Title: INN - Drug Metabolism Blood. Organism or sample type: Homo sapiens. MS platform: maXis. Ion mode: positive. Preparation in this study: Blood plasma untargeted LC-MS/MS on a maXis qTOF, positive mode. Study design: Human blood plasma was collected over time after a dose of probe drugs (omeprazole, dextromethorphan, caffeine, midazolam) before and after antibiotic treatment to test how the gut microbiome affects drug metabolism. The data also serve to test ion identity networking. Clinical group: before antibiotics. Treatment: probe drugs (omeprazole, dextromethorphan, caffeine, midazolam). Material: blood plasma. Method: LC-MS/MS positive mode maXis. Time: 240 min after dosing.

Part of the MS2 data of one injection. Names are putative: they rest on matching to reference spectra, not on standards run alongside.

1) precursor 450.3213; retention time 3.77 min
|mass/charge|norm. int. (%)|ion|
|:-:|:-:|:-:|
|175.1467|5||
|243.1713|6||
|266.1809|9||
|321.2579|7|C24H33+|
|339.2662|19|C24H35O+|
|390.4567|6||
|414.3022|100|C26H40NO3+ (loss of 2 H2O)|
|415.3101|40||
|432.3100|6|C26H42NO4+ (loss of H2O)|
|448.2183|5||
ID: C26H43NO5, [M+H]+: glycodeoxycholic acid or an isomer (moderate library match). CC(CCC(=O)NCC(=O)O)C1CCC2C3CCC4CC(O)CCC4(C)C3CC(O)C12C Ambiguous: Glycohyodeoxycholic acid (CC(CCC(=O)NCC(=O)O)C1CCC2C3CC(O)C4CC(O)CCC4(C)C3CCC12C) fits too.

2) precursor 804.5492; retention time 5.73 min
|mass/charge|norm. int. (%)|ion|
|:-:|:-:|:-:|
|146.9839|9|C4H4O4P+|
|184.0746|78||
|599.4962|5||
|621.4839|39||
|622.4909|12||
|623.4916|5||
|745.4745|26|C41H71NaO8P+ (loss of C3H9N)|
|746.4771|17|C40H70NNaO8P+ (loss of C4H10)|
|747.4870|5|C41H73NaO8P+ (loss of C3H7N)|
|804.5519|100|precursor|
ID: The ion is C44H80NNaO8P+. (p = 0.98)

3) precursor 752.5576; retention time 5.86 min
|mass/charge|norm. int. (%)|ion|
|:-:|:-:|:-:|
|129.0558|14|C6H9O3+|
|184.0748|22||
|204.1859|14||
|307.3014|11|C21H39O+|
|361.2765|100||
|362.2829|14||
|392.2977|33||
|484.2820|16|C25H43NO6P+|
|611.5403|15|C41H71O3+|
|752.5530|33|precursor|
ID: The ion is C43H79NO7P+. Likely class: Glycerophospholipids. (p = 0.92)

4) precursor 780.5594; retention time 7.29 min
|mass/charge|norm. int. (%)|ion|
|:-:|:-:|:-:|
|146.9836|14||
|184.0740|28||
|448.9577|3||
|575.4451|3||
|575.5108|13||
|597.4881|17||
|598.4882|11||
|721.4774|19|C39H71NaO8P+ (loss of C3H9N)|
|722.4774|6|C38H70NNaO8P+ (loss of C4H10)|
|780.5576|100|precursor|
ID: The ion is C42H80NNaO8P+. Likely class: Glycerophospholipids. This ion alone may not settle the call. (p = 0.94)

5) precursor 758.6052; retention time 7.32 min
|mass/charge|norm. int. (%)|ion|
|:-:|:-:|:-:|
|125.0011|4|C2H6O4P+|
|184.0752|100||
|185.0806|5||
ID: The ion is best explained as C43H85NO7P+.
